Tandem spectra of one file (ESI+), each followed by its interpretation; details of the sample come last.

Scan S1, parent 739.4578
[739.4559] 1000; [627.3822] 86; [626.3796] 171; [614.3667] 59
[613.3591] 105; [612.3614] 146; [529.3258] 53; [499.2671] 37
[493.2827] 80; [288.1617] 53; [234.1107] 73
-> Ion C39H64N4NaO8+, likely [M+Na]+ of C39H64N4O8; structure open. Confidence 0.94. tR 409 s.
Annotated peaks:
234.1107: C11H17NNaO3+
288.1617: C20H20N2+•
493.2827: C27H41O8+
627.3822: C35H56NaO8+
739.4559: C39H64N4NaO8+ precursor
Structure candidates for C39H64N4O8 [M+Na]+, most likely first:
Veraguamide E, C#CCCCC1OC(=O)C(C(C)C)N(C)C(=O)C2CCCN2C(=O)C(C(C)CC)OC(=O)C(C(C)CC)N(C)C(=O)C(C(C)CC)NC(=O)C1C (19%)
C#CCCCCC1OC(=O)C(C(C)C)N(C)C(=O)C2CCCN2C(=O)C(C(C)CC)OC(=O)C(C(C)CC)N(C)C(=O)C(C(C)C)NC(=O)C1C (in silico) (4%)
C#CCCCCC1OC(=O)C(C(C)CC)N(C)C(=O)C2CCCN2C(=O)C(C(C)CC)OC(=O)C(C(C)C)N(C)C(=O)C(C(C)C)NC(=O)C1C (in silico) (3%)
something else (74%)

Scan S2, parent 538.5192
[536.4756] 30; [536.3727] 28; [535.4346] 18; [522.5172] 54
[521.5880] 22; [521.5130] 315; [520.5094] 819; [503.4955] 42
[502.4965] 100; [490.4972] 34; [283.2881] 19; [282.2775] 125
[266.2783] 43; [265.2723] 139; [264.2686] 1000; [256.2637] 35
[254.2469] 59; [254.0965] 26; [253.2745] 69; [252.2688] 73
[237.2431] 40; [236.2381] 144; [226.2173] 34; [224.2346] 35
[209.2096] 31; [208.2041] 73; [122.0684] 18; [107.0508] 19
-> Lipid: Cer 18:1;O2/16:0 (C34H67NO3, [M+H]+). tR 548 s.
Annotated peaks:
236.2381: C16H30N+
252.2688: C17H34N+
254.2469: C16H32NO+
264.2686: C18H34N+
282.2775: C18H36NO+
502.4965: C34H64NO+
520.5094: C34H66NO2+

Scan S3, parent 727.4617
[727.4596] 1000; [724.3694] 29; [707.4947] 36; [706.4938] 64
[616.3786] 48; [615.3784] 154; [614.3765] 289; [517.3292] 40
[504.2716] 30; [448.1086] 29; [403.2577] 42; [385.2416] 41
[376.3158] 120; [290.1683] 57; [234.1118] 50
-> Ion C38H64N4NaO8+, likely [M+Na]+ of C38H64N4O8; structure open. Likely class: Peptidomimetics. Confidence 0.91. tR 431 s.
Annotated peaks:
234.1118: C13H16NO3+
290.1683: C10H25N3NaO5+
385.2416: C16H34N4NaO5+
504.2716: C26H38N3O7+
727.4596: C38H64N4NaO8+ precursor
Structure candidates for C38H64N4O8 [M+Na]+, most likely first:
C=CCCCCC1OC(=O)C(C(C)C)N(C)C(=O)C2CCCN2C(=O)C(C(C)CC)OC(=O)C(C(C)C)N(C)C(=O)C(C(C)C)NC(=O)C1C (in silico) (15%)
something else (85%)

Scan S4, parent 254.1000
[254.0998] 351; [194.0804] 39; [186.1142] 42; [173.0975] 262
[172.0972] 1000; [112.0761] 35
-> Ion C10H17NNaO5+, likely [M+Na]+ of C10H17NO5; structure open. Likely class: Carboxylic acids and derivatives. Confidence 0.91. tR 613 s.
Annotated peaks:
172.0972: C8H14NO3+
254.0998: C10H17NNaO5+ precursor
Structure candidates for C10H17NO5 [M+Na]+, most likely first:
2-[acetyl(2-acetyloxyethyl)amino]ethyl acetate, CC(=O)OCCN(CCOC(C)=O)C(C)=O (42%)
(2-acetamido-3-acetyloxybutyl) acetate, CC(=O)NC(COC(C)=O)C(C)OC(C)=O (4%)
CC(=O)OCC(COC(C)=O)N(C)C(C)=O (in silico) (3%)
something else (51%)

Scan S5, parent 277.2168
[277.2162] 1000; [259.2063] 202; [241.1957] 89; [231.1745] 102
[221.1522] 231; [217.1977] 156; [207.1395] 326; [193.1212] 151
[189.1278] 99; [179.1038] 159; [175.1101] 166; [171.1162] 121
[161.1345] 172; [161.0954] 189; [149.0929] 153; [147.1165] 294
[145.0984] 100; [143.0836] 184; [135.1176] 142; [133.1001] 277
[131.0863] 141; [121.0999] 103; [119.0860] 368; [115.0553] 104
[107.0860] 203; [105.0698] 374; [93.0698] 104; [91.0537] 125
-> Ion formula C18H29O2+; adduct and structure open. Confidence 1.00. tR 301 s.
Annotated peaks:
91.0537: C7H7+
93.0698: C7H9+
105.0698: C8H9+
107.0860: C8H11+
119.0860: C9H11+
131.0863: C10H11+
133.1001: C10H13+
135.1176: C10H15+
147.1165: C11H15+
161.0954: C11H13O+
189.1278: C13H17O+
193.1212: C12H17O2+
221.1522: C14H21O2+
231.1745: C16H23O+
241.1957: C18H25+
259.2063: C18H27O+
277.2162: C18H29O2+ precursor

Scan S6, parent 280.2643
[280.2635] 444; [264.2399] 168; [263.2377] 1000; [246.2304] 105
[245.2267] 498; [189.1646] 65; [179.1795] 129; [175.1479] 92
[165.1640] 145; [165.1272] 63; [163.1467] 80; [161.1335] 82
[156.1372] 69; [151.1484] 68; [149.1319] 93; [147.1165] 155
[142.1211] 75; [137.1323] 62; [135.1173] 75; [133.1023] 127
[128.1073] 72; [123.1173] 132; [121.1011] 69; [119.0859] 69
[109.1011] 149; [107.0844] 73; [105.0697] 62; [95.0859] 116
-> Ion formula C18H34NO+; adduct and structure open. Confidence 1.00. tR 428 s.
Annotated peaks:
95.0859: C7H11+
105.0697: C8H9+
107.0844: C8H11+
109.1011: C8H13+
119.0859: C9H11+
121.1011: C9H13+
123.1173: C9H15+
128.1073: C7H14NO+
135.1173: C10H15+
137.1323: C10H17+
147.1165: C11H15+
149.1319: C11H17+
151.1484: C11H19+
156.1372: C9H18NO+
165.1272: C11H17O+
165.1640: C12H21+
179.1795: C13H23+
245.2267: C18H29+
263.2377: C18H31O+
280.2635: C18H34NO+ precursor

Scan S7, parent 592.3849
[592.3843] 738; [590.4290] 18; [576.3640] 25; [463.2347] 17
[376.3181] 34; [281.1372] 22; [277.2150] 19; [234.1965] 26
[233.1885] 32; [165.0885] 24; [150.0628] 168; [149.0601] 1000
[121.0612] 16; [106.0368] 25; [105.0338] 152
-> Ion C33H54NO8+, likely [M+NH4]+ of C33H50O8; structure open. Likely class: Benzene and substituted derivatives. Confidence 0.98. tR 487 s.
Annotated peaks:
105.0338: C7H5O+
149.0601: C9H9O2+
592.3843: C33H54NO8+ precursor
Structure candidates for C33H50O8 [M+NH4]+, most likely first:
CCCCCCCCc1ccc(OCCOCCOCCOCCOCCOCCOC(=O)c2ccccc2)cc1 (16%)
CC(C)(C)CC(C)(C)c1ccc(OCCOCCOCCOCCOCCOCCOC(=O)c2ccccc2)cc1 (in silico) (15%)
something else (69%)

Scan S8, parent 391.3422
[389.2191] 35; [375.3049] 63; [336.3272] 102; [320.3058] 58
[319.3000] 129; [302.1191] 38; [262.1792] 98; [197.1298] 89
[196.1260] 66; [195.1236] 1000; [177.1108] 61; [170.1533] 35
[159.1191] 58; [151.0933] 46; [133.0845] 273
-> Ion formula C22H47O5+; adduct and structure open. This ion alone may not settle the call. Confidence 0.91. tR 471 s.
Annotated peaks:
195.1236: C8H19O5+
319.3000: C22H39O+

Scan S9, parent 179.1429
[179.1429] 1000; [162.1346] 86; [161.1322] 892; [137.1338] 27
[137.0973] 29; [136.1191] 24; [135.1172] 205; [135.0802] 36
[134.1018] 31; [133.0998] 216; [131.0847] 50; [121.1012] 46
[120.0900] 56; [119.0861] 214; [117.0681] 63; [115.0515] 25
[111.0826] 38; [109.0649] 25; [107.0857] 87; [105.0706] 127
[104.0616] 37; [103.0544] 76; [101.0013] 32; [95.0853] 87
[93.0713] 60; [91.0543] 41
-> Ion formula C12H19O+; adduct and structure open. Confidence 1.00. tR 229 s.
Annotated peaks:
91.0543: C7H7+
95.0853: C7H11+
105.0706: C8H9+
107.0857: C8H11+
119.0861: C9H11+
121.1012: C9H13+
131.0847: C10H11+
135.0802: C9H11O+
135.1172: C10H15+
161.1322: C12H17+
179.1429: C12H19O+ precursor

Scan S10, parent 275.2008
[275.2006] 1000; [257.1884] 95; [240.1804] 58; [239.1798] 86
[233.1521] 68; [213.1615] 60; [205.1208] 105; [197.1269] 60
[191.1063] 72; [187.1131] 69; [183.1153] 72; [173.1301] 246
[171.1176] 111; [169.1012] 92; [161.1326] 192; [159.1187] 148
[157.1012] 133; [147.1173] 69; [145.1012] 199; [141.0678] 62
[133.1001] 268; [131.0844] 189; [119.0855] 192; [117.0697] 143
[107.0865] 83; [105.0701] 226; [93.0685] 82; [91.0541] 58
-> Ion formula C18H27O2+; adduct and structure open. Likely class: Fatty Acyls. Confidence 1.00. tR 251 s.
Annotated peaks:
91.0541: C7H7+
105.0701: C8H9+
107.0865: C8H11+
117.0697: C9H9+
119.0855: C9H11+
131.0844: C10H11+
133.1001: C10H13+
145.1012: C11H13+
147.1173: C11H15+
157.1012: C12H13+
161.1326: C12H17+
171.1176: C13H15+
191.1063: C12H15O2+
205.1208: C13H17O2+
233.1521: C15H21O2+
239.1798: C18H23+
257.1884: C18H25O+
275.2006: C18H27O2+ precursor

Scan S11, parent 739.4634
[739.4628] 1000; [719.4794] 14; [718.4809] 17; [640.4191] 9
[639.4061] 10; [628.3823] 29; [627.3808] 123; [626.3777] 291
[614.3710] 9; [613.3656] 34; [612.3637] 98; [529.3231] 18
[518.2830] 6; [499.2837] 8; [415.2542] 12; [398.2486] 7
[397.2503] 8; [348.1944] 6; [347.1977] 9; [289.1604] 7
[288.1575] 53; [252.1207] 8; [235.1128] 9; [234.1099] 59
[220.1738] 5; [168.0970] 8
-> Ion C39H64N4NaO8+, likely [M+Na]+ of C39H64N4O8; structure open. Likely class: Peptidomimetics. Confidence 0.98. tR 413 s.
Structure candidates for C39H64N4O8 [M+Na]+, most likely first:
Veraguamide E, C#CCCCC1OC(=O)C(C(C)C)N(C)C(=O)C2CCCN2C(=O)C(C(C)CC)OC(=O)C(C(C)CC)N(C)C(=O)C(C(C)CC)NC(=O)C1C (19%)
C#CCCCCC1OC(=O)C(C(C)C)N(C)C(=O)C2CCCN2C(=O)C(C(C)CC)OC(=O)C(C(C)CC)N(C)C(=O)C(C(C)C)NC(=O)C1C (in silico) (4%)
C#CCCCCC1OC(=O)C(C(C)CC)N(C)C(=O)C2CCCN2C(=O)C(C(C)CC)OC(=O)C(C(C)C)N(C)C(=O)C(C(C)C)NC(=O)C1C (in silico) (3%)
something else (74%)

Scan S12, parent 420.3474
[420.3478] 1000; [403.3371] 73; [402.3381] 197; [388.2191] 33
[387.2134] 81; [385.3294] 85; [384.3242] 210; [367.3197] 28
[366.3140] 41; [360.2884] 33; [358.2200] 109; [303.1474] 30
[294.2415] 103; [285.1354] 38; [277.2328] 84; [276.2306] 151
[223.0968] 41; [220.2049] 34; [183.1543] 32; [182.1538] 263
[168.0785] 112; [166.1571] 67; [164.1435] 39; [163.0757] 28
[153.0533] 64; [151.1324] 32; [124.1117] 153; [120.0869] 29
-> Ion C26H46NO3+, likely [M+H]+ of C26H45NO3; structure open. Confidence 0.79. tR 244 s.
Annotated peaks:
124.1117: C8H14N+
163.0757: C10H11O2+
164.1435: C11H18N+
168.0785: C9H12O3+•
182.1538: C11H20NO+
220.2049: C15H26N+
276.2306: C18H30NO+
294.2415: C18H32NO2+
360.2884: C23H38NO2+
366.3140: C26H40N+
367.3197: C23H43O3+
384.3242: C26H42NO+
402.3381: C26H44NO2+
420.3478: C26H46NO3+ precursor

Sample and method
Species: Cyanobacteria
Acquired on: maXis
Study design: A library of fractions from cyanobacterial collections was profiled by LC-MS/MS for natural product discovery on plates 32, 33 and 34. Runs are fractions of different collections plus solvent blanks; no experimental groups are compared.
Study: Cyanobacteria Plate 32 33 34
MassIVE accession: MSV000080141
